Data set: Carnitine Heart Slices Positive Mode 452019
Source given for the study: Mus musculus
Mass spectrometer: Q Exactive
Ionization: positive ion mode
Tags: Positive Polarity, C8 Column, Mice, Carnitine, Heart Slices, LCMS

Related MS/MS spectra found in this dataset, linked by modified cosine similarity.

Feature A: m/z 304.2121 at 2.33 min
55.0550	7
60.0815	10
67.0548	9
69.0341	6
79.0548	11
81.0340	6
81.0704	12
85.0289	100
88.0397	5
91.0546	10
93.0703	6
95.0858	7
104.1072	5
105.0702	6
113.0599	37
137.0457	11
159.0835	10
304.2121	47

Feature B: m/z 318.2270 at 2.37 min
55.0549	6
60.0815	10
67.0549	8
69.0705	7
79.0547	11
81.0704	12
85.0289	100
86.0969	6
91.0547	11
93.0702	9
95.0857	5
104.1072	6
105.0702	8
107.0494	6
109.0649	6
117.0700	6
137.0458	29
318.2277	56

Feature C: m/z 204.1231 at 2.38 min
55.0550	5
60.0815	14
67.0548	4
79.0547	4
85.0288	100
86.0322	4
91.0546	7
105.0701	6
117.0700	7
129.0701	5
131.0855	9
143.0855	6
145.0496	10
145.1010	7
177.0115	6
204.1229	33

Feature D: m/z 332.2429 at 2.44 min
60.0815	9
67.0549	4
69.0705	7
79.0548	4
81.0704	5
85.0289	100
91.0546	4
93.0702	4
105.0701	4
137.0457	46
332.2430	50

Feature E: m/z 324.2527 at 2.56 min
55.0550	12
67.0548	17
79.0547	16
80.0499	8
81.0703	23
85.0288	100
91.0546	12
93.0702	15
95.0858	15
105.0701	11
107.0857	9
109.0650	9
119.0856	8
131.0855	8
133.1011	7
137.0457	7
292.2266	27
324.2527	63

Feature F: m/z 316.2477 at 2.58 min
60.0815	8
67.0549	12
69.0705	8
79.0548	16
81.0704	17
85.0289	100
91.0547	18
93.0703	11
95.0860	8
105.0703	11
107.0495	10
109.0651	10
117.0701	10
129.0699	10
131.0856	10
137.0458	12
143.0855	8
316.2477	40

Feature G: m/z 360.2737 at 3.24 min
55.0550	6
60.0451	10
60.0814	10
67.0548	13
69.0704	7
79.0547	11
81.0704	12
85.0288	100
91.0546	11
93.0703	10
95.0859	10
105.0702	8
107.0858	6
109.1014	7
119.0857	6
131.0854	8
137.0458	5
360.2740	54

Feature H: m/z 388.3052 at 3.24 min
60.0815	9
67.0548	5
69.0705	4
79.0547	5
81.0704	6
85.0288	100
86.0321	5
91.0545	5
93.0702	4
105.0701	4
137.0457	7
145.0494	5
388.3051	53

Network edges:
H - G: 28.0315 (+C2H4)
G - C: 156.1506 (+C10H20O)
G - E: 36.0210 (+H4O2)
H - B: 70.0783 (+C5H10)
H - D: 56.0623 (+C4H8)
H - F: 72.0576 (+C4H8O)
H - A: 84.0931 (+C6H12)

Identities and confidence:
G: Fragments: 85.0288 C4H5O2+, 81.0704 C6H9+, 67.0548 C5H7+. CAR 12:0;O, C19H37NO5, [M+H]+; acylcarnitine by its class-specific fragments. Only the carbons, unsaturation and extra oxygens of the chain are known.
H: Fragments are those of a acylcarnitine. Mass fits CAR 14:0;O, C21H41NO5, as [M+H]+.
C: Composition C9H18NO4+; not identified further.
E: Fragments: 292.2266 C18H30NO2+, 85.0288 C4H5O2+, 81.0703 C6H9+. Composition C19H34NO3+; not identified further. (p = 1.00)
B: Level 3: CAR 9:0;O | C16H31NO5 | [M+H]+.
D: Lipid: CAR 10:0;O (C17H33NO5, [M+H]+).
F: [M+H]+ of CAR 10:0, C17H33NO4 (rule-based lipid annotation).
A: Fragments are those of a acylcarnitine. Mass fits CAR 8:0;O, C15H29NO5, as [M+H]+.
